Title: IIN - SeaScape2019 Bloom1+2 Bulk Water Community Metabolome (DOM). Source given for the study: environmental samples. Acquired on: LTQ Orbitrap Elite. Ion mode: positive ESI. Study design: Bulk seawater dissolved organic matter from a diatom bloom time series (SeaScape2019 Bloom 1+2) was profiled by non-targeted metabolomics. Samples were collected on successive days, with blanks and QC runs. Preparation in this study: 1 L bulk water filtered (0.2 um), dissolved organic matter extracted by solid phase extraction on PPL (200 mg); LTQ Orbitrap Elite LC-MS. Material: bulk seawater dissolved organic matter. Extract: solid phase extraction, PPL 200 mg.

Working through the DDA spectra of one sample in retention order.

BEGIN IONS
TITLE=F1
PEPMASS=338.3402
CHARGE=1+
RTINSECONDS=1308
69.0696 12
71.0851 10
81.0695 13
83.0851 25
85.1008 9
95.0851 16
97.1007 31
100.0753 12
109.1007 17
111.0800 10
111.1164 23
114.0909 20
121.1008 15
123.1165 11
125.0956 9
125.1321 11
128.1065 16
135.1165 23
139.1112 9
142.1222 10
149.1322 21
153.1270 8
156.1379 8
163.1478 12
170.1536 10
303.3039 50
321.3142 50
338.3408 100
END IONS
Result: C22H44NO+; most likely C22H43NO as [M+H]+. No structure assigned. Class: Fatty Acyls.
Annotated peaks: 338.3408: precursor; 321.3142: C22H41O+ (loss of NH3); 303.3039: C22H39+ (loss of H2O + NH3); 170.1536: C10H20NO+ (loss of C12H24); 163.1478: C12H19+ (loss of C10H25NO); 156.1379: C9H18NO+ (loss of C13H26); 153.1270: C10H17O+ (loss of C12H27N); 149.1322: C11H17+ (loss of C11H27NO); 142.1222: C8H16NO+ (loss of C14H28); 139.1112: C9H15O+ (loss of C13H29N); 135.1165: C10H15+; 128.1065: C7H14NO+; 125.1321: C9H17+; 125.0956: C8H13O+; 123.1165: C9H15+; 121.1008: C9H13+; 114.0909: C6H12NO+; 111.1164: C8H15+; 111.0800: C7H11O+; 109.1007: C8H13+; 100.0753: C5H10NO+; 97.1007: C7H13+; 95.0851: C7H11+; 85.1008: C6H13+; 83.0851: C6H11+; 81.0695: C6H9+; 71.0851: C5H11+; 69.0696: C5H9+

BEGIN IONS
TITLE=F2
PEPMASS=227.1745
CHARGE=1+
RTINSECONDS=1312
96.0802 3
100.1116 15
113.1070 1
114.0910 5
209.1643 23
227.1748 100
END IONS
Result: Composition C12H23N2O2+; not identified further.
Annotated peaks: 227.1748: precursor; 209.1643: C12H21N2O+ (loss of H2O); 114.0910: C6H12NO+ (loss of C6H11NO); 113.1070: C6H13N2+ (loss of C6H10O2); 100.1116: C6H14N+ (loss of C6H9NO2); 96.0802: C6H10N+ (loss of C6H13NO2)

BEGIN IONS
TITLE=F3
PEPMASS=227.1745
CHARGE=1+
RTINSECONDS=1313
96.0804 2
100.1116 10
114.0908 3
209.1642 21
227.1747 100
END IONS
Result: C12H23N2O2+; most likely C12H22N2O2 as [M+H]+. No structure assigned.
Ranked candidates for C12H22N2O2 [M+H]+: 1,8-diazacyclotetradeca-7,14-diene-7,14-diol, OC1=NCCCCCC(O)=NCCCCC1, p=0.41; 1,8-diazacyclotetradecane-2,7-dione, O=C1CCCCC(=O)NCCCCCCN1, p=0.11; 6-(3,4,5,6-tetrahydro-2H-azepin-7-ylamino)hexanoic acid, O=C(O)CCCCCNC1=NCCCCC1, p=0.06; none of these, p=0.42
Annotated peaks: 227.1747: precursor; 209.1642: C12H21N2O+ (loss of H2O); 114.0908: C6H12NO+ (loss of C6H11NO); 100.1116: C6H14N+ (loss of C6H9NO2); 96.0804: C6H10N+ (loss of C6H13NO2)

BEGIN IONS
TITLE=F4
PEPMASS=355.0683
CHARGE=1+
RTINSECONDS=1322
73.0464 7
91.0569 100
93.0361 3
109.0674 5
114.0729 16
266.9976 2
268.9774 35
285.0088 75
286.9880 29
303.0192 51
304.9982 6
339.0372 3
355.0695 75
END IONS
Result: No annotation.

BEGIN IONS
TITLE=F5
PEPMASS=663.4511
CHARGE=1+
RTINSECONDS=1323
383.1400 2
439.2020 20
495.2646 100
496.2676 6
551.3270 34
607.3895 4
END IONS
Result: Putatively Tris(2,4-di-tert-butylphenyl)phosphate (C42H63O4P, [M+H]+): c1cc(C(C)(C)C)cc(C(C)(C)C)c1OP(=O)(Oc1ccc(C(C)(C)C)cc1C(C)(C)C)Oc1ccc(C(C)(C)C)cc1C(C)(C)C. Compound class: Organic acids and derivatives / Organic phosphoric acids and derivatives.
Annotated peaks: 607.3895: C38H56O4P+ (loss of C4H8); 551.3270: C34H48O4P+ (loss of C8H16); 495.2646: C30H40O4P+ (loss of C12H24); 439.2020: C26H32O4P+; 383.1400: C22H24O4P+

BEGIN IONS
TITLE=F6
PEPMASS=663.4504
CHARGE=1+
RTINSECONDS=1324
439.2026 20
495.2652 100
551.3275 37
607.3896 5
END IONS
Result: Level 2: Tris(2,4-di-tert-butylphenyl)phosphate | C42H63O4P | [M+H]+ | CC(C)(C)c1ccc(OP(=O)(Oc2ccc(C(C)(C)C)cc2C(C)(C)C)Oc2ccc(C(C)(C)C)cc2C(C)(C)C)c(C(C)(C)C)c1. (Organic acids and derivatives > Organic phosphoric acids and derivatives).
Annotated peaks: 607.3896: C38H56O4P+ (loss of C4H8); 551.3275: C34H48O4P+ (loss of C8H16); 495.2652: C30H40O4P+ (loss of C12H24); 439.2026: C26H32O4P+

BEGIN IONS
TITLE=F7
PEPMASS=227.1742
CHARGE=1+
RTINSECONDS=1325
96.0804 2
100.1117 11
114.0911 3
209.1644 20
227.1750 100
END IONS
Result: C12H23N2O2+; most likely C12H22N2O2 as [M+H]+. No structure assigned.
Ranked candidates for C12H22N2O2 [M+H]+: 1,8-diazacyclotetradeca-7,14-diene-7,14-diol, OC1=NCCCCCC(O)=NCCCCC1, p=0.41; 1,8-diazacyclotetradecane-2,7-dione, O=C1CCCCC(=O)NCCCCCCN1, p=0.11; 6-(3,4,5,6-tetrahydro-2H-azepin-7-ylamino)hexanoic acid, O=C(O)CCCCCNC1=NCCCCC1, p=0.06; none of these, p=0.42
Annotated peaks: 227.1750: precursor; 209.1644: C12H21N2O+ (loss of H2O); 114.0911: C6H12NO+ (loss of C6H11NO); 100.1117: C6H14N+ (loss of C6H9NO2); 96.0804: C6H10N+ (loss of C6H13NO2)

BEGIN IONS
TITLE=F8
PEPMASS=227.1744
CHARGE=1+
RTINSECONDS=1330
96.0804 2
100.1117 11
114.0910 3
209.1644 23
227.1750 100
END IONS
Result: C12H23N2O2+; most likely C12H22N2O2 as [M+H]+. No structure assigned.
Ranked candidates for C12H22N2O2 [M+H]+: 1,8-diazacyclotetradeca-7,14-diene-7,14-diol, OC1=NCCCCCC(O)=NCCCCC1, p=0.41; 1,8-diazacyclotetradecane-2,7-dione, O=C1CCCCC(=O)NCCCCCCN1, p=0.11; 6-(3,4,5,6-tetrahydro-2H-azepin-7-ylamino)hexanoic acid, O=C(O)CCCCCNC1=NCCCCC1, p=0.06; none of these, p=0.42
Annotated peaks: 227.1750: precursor; 209.1644: C12H21N2O+ (loss of H2O); 114.0910: C6H12NO+ (loss of C6H11NO); 100.1117: C6H14N+ (loss of C6H9NO2); 96.0804: C6H10N+ (loss of C6H13NO2)

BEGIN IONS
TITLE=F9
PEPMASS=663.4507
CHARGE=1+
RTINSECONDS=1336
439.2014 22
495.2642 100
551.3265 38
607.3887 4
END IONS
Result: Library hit: Tris(2,4-di-tert-butylphenyl)phosphate; C42H63O4P; [M+H]+; CC(C)(C)c1ccc(OP(=O)(Oc2ccc(C(C)(C)C)cc2C(C)(C)C)Oc2ccc(C(C)(C)C)cc2C(C)(C)C)c(C(C)(C)C)c1. Compound class: Organic acids and derivatives / Organic phosphoric acids and derivatives.
Annotated peaks: 607.3887: C38H56O4P+ (loss of C4H8); 551.3265: C34H48O4P+ (loss of C8H16); 495.2642: C30H40O4P+ (loss of C12H24); 439.2014: C26H32O4P+

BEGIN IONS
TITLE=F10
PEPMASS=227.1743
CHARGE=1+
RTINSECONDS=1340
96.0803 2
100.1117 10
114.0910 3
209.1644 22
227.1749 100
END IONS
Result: C12H23N2O2+; most likely C12H22N2O2 as [M+H]+. No structure assigned.
Ranked candidates for C12H22N2O2 [M+H]+: 1,8-diazacyclotetradeca-7,14-diene-7,14-diol, OC1=NCCCCCC(O)=NCCCCC1, p=0.41; 1,8-diazacyclotetradecane-2,7-dione, O=C1CCCCC(=O)NCCCCCCN1, p=0.11; 6-(3,4,5,6-tetrahydro-2H-azepin-7-ylamino)hexanoic acid, O=C(O)CCCCCNC1=NCCCCC1, p=0.06; none of these, p=0.42
Annotated peaks: 227.1749: precursor; 209.1644: C12H21N2O+ (loss of H2O); 114.0910: C6H12NO+ (loss of C6H11NO); 100.1117: C6H14N+ (loss of C6H9NO2); 96.0803: C6H10N+ (loss of C6H13NO2)

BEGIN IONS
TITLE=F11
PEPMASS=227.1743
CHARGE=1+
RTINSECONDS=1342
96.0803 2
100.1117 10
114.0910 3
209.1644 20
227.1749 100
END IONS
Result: C12H23N2O2+; most likely C12H22N2O2 as [M+H]+. No structure assigned.
Ranked candidates for C12H22N2O2 [M+H]+: 1,8-diazacyclotetradeca-7,14-diene-7,14-diol, OC1=NCCCCCC(O)=NCCCCC1, p=0.41; 1,8-diazacyclotetradecane-2,7-dione, O=C1CCCCC(=O)NCCCCCCN1, p=0.11; 6-(3,4,5,6-tetrahydro-2H-azepin-7-ylamino)hexanoic acid, O=C(O)CCCCCNC1=NCCCCC1, p=0.06; none of these, p=0.42
Annotated peaks: 227.1749: precursor; 209.1644: C12H21N2O+ (loss of H2O); 114.0910: C6H12NO+ (loss of C6H11NO); 100.1117: C6H14N+ (loss of C6H9NO2); 96.0803: C6H10N+ (loss of C6H13NO2)

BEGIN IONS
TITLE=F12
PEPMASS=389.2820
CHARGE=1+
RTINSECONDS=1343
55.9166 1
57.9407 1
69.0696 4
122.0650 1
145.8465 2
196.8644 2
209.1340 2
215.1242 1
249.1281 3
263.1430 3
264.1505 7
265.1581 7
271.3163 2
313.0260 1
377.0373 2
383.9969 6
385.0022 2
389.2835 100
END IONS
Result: Unassigned.
